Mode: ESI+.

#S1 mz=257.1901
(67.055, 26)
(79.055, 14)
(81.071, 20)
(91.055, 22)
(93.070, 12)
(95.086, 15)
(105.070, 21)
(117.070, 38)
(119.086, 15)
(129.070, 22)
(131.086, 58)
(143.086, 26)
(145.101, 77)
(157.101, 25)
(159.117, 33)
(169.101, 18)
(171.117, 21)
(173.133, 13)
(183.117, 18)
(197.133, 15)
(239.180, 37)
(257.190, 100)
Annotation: The ion is C18H25O+. CE 27.5.
Peaks:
  257.190: precursor
  239.180: C18H23+
  197.133: C15H17+
  183.117: C14H15+
  173.133: C13H17+
  171.117: C13H15+
  169.101: C13H13+
  159.117: C12H15+
  157.101: C12H13+
  145.101: C11H13+
  143.086: C11H11+
  131.086: C10H11+
  129.070: C10H9+
  119.086: C9H11+
  117.070: C9H9+
  105.070: C8H9+
  95.086: C7H11+
  93.070: C7H9+
  91.055: C7H7+
  81.071: C6H9+
  79.055: C6H7+
  67.055: C5H7+

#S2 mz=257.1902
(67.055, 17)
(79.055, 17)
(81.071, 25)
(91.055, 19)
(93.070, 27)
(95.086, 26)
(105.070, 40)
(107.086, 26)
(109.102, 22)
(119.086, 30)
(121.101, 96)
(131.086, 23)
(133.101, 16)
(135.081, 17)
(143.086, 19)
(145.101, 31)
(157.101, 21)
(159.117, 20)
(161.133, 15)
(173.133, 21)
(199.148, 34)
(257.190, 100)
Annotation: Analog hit: 2-Androstenone | CC12CCC3C(CCC4CC=CCC43C)C1CCC2=O | [M+H]+ | delta -16.0313 | -CH4. So [M+H]+ of C18H24O. The scaffold is a hypothesis. CE 27.5.
Peaks:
  257.190: precursor
  199.148: C15H19+
  173.133: C13H17+
  161.133: C12H17+
  159.117: C12H15+
  157.101: C12H13+
  145.101: C11H13+
  143.086: C11H11+
  133.101: C10H13+
  131.086: C10H11+
  121.101: C9H13+
  119.086: C9H11+
  109.102: C8H13+
  107.086: C8H11+
  105.070: C8H9+
  95.086: C7H11+
  93.070: C7H9+
  91.055: C7H7+
  81.071: C6H9+
  79.055: C6H7+
  67.055: C5H7+

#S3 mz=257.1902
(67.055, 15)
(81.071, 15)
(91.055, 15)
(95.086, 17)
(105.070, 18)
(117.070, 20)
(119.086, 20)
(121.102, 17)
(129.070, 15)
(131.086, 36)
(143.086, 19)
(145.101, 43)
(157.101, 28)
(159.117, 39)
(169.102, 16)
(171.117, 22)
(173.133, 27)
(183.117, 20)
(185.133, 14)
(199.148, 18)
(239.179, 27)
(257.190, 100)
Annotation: The ion is C18H25O+. CE 27.5.
Peaks:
  257.190: precursor
  239.179: C18H23+
  199.148: C15H19+
  185.133: C14H17+
  183.117: C14H15+
  173.133: C13H17+
  171.117: C13H15+
  169.102: C13H13+
  159.117: C12H15+
  157.101: C12H13+
  145.101: C11H13+
  143.086: C11H11+
  131.086: C10H11+
  129.070: C10H9+
  121.102: C9H13+
  119.086: C9H11+
  117.070: C9H9+
  105.070: C8H9+
  95.086: C7H11+
  91.055: C7H7+
  81.071: C6H9+
  67.055: C5H7+

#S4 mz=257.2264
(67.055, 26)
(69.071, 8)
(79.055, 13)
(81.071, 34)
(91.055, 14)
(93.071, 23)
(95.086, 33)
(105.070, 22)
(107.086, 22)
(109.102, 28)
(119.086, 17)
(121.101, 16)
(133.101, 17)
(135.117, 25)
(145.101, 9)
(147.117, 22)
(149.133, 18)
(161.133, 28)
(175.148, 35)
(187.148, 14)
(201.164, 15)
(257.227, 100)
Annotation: The ion is C19H29+. Class: Steroids and steroid derivatives. CE 27.5.
Peaks:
  257.227: precursor
  201.164: C15H21+
  187.148: C14H19+
  175.148: C13H19+
  161.133: C12H17+
  149.133: C11H17+
  147.117: C11H15+
  145.101: C11H13+
  135.117: C10H15+
  133.101: C10H13+
  121.101: C9H13+
  119.086: C9H11+
  109.102: C8H13+
  107.086: C8H11+
  105.070: C8H9+
  95.086: C7H11+
  93.071: C7H9+
  91.055: C7H7+
  81.071: C6H9+
  79.055: C6H7+
  69.071: C5H9+
  67.055: C5H7+
Structure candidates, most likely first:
  Androstane-3,17-diol, CC12CCC3C(CCC4CC(O)CCC43C)C1CCC2O as [M+H-2H2O]+ (17%)
  CC12CCCC1C1CC=C3CC(O)CCC3(C)C1CC2 as [M+H-H2O]+ (9%)
  CC12CCCC=C1CCC1C2CCC2(C)C(O)CCC12 as [M+H-H2O]+ (9%)
  other (65%)

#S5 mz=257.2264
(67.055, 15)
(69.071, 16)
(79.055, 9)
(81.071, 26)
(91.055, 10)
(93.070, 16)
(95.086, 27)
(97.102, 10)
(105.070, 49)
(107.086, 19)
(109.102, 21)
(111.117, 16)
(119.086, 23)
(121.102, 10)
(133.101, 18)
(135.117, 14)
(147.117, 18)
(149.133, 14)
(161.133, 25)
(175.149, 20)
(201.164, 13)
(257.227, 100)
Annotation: The ion is C19H29+. CE 27.5.
Peaks:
  257.227: precursor
  201.164: C15H21+
  175.149: C13H19+
  161.133: C12H17+
  149.133: C11H17+
  147.117: C11H15+
  135.117: C10H15+
  133.101: C10H13+
  121.102: C9H13+
  119.086: C9H11+
  111.117: C8H15+
  109.102: C8H13+
  107.086: C8H11+
  105.070: C8H9+
  97.102: C7H13+
  95.086: C7H11+
  93.070: C7H9+
  91.055: C7H7+
  81.071: C6H9+
  79.055: C6H7+
  69.071: C5H9+
  67.055: C5H7+
Structure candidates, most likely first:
  Androstane-3,17-diol, CC12CCC3C(CCC4CC(O)CCC43C)C1CCC2O as [M+H-2H2O]+ (17%)
  CC12CCCC1C1CC=C3CC(O)CCC3(C)C1CC2 as [M+H-H2O]+ (9%)
  CC12CCCC=C1CCC1C2CCC2(C)C(O)CCC12 as [M+H-H2O]+ (9%)
  other (65%)

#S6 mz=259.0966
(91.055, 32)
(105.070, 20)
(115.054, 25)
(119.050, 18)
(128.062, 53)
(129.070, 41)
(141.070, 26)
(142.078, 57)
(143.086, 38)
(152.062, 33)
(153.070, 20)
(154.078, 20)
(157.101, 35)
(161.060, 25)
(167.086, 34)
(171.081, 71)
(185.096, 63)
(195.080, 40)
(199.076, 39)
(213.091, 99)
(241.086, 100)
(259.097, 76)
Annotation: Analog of Psilostachyin B (C=C1C(=O)OC2C1CCC(C)=C1CCC(=O)OC12C); mass difference -4.0313, -H4. Formula C15H14O4, [M+H]+. Reads as four fewer hydrogens (two more double bonds or rings). The scaffold is a hypothesis. CE 27.5.
Peaks:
  259.097: precursor
  241.086: C15H13O3+
  213.091: C14H13O2+
  199.076: C13H11O2+
  195.080: C14H11O+
  185.096: C13H13O+
  171.081: C12H11O+
  167.086: C13H11+
  161.060: C10H9O2+
  157.101: C12H13+
  153.070: C12H9+
  152.062: C12H8+•
  143.086: C11H11+
  142.078: C11H10+•
  141.070: C11H9+
  129.070: C10H9+
  128.062: C10H8+•
  115.054: C9H7+
  105.070: C8H9+
  91.055: C7H7+

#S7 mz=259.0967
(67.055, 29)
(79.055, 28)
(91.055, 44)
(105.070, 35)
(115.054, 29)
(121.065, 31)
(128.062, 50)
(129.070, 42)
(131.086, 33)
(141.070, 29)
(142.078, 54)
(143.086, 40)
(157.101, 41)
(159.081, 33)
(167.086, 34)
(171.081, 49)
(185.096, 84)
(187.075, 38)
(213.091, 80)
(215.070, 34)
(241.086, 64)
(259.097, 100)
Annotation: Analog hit: Psilostachyin B | C=C1C(=O)OC2C1CCC(C)=C1CCC(=O)OC12C | [M+H-H2O]+ | delta +13.9793 | +O -H2. That gives C15H15O4+. Treat the relationship as a lead only. CE 27.5.
Peaks:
  259.097: precursor
  241.086: C15H13O3+
  215.070: C13H11O3+
  213.091: C14H13O2+
  187.075: C12H11O2+
  185.096: C13H13O+
  171.081: C12H11O+
  159.081: C11H11O+
  157.101: C12H13+
  143.086: C11H11+
  142.078: C11H10+•
  141.070: C11H9+
  131.086: C10H11+
  129.070: C10H9+
  128.062: C10H8+•
  115.054: C9H7+
  105.070: C8H9+
  91.055: C7H7+
  79.055: C6H7+
  67.055: C5H7+

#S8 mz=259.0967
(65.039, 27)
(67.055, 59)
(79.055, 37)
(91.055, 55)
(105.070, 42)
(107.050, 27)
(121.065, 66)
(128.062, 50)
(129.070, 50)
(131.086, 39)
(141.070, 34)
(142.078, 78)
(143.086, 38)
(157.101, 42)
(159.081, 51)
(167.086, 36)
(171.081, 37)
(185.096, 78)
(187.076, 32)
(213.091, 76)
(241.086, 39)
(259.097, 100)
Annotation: The ion is C15H15O4+. Class: Prenol lipids. CE 27.5.
Peaks:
  259.097: precursor
  241.086: C15H13O3+
  213.091: C14H13O2+
  187.076: C12H11O2+
  185.096: C13H13O+
  171.081: C12H11O+
  167.086: C13H11+
  159.081: C11H11O+
  157.101: C12H13+
  143.086: C11H11+
  142.078: C11H10+•
  141.070: C11H9+
  131.086: C10H11+
  129.070: C10H9+
  128.062: C10H8+•
  121.065: C8H9O+
  107.050: C7H7O+
  105.070: C8H9+
  91.055: C7H7+
  79.055: C6H7+
  67.055: C5H7+
  65.039: C5H5+

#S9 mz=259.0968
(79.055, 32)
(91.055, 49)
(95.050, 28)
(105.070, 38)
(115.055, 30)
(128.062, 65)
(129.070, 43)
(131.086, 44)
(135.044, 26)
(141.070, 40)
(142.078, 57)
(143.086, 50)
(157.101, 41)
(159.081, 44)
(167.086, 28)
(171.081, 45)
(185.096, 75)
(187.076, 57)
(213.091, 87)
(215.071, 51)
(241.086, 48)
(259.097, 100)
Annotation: Level 3: related to the [M+H-H2O]+ ion of Psilostachyin B, C=C1C(=O)OC2C1CCC(C)=C1CCC(=O)OC12C, with +O -H2 (+13.9793 Da). Ion formula C15H15O4+. Treat the relationship as a lead only. CE 27.5.
Peaks:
  259.097: precursor
  241.086: C15H13O3+
  215.071: C13H11O3+
  213.091: C14H13O2+
  187.076: C12H11O2+
  185.096: C13H13O+
  171.081: C12H11O+
  159.081: C11H11O+
  157.101: C12H13+
  143.086: C11H11+
  142.078: C11H10+•
  141.070: C11H9+
  131.086: C10H11+
  129.070: C10H9+
  128.062: C10H8+•
  115.055: C9H7+
  105.070: C8H9+
  95.050: C6H7O+
  91.055: C7H7+
  79.055: C6H7+

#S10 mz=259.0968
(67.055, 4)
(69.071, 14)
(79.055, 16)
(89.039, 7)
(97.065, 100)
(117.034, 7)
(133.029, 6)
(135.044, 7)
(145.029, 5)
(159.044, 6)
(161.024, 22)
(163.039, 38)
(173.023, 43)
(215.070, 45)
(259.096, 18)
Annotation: The ion is C15H15O4+. CE 27.5.
Peaks:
  259.096: precursor
  215.070: C13H11O3+
  163.039: C9H7O3+
  161.024: C9H5O3+
  159.044: C10H7O2+
  145.029: C9H5O2+
  135.044: C8H7O2+
  133.029: C8H5O2+
  117.034: C8H5O+
  97.065: C6H9O+
  89.039: C7H5+
  79.055: C6H7+
  69.071: C5H9+
  67.055: C5H7+

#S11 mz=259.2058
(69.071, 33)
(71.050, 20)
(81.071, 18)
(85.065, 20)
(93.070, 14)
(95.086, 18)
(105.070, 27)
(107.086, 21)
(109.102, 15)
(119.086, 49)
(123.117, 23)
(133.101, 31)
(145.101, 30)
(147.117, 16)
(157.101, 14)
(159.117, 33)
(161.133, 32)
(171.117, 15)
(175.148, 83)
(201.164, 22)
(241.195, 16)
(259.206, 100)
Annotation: The ion is C18H27O+. Class: Prenol lipids. CE 27.5.
Peaks:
  259.206: precursor
  241.195: C18H25+
  201.164: C15H21+
  175.148: C13H19+
  171.117: C13H15+
  161.133: C12H17+
  159.117: C12H15+
  157.101: C12H13+
  147.117: C11H15+
  145.101: C11H13+
  133.101: C10H13+
  123.117: C9H15+
  119.086: C9H11+
  109.102: C8H13+
  107.086: C8H11+
  105.070: C8H9+
  95.086: C7H11+
  93.070: C7H9+
  85.065: C5H9O+
  81.071: C6H9+
  71.050: C4H7O+
  69.071: C5H9+

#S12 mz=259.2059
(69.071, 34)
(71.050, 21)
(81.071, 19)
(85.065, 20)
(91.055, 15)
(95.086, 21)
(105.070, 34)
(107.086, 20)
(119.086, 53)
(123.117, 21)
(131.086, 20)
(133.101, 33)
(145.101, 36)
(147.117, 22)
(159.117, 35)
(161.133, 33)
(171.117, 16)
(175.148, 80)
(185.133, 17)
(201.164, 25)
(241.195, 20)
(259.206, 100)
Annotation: The ion is C18H27O+. Class: Prenol lipids. CE 27.5.
Peaks:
  259.206: precursor
  241.195: C18H25+
  201.164: C15H21+
  185.133: C14H17+
  175.148: C13H19+
  171.117: C13H15+
  161.133: C12H17+
  159.117: C12H15+
  147.117: C11H15+
  145.101: C11H13+
  133.101: C10H13+
  131.086: C10H11+
  123.117: C9H15+
  119.086: C9H11+
  107.086: C8H11+
  105.070: C8H9+
  95.086: C7H11+
  91.055: C7H7+
  85.065: C5H9O+
  81.071: C6H9+
  71.050: C4H7O+
  69.071: C5H9+

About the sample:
Species named by the depositors: Helianthus annuus
MS platform: Q Exactive
Title: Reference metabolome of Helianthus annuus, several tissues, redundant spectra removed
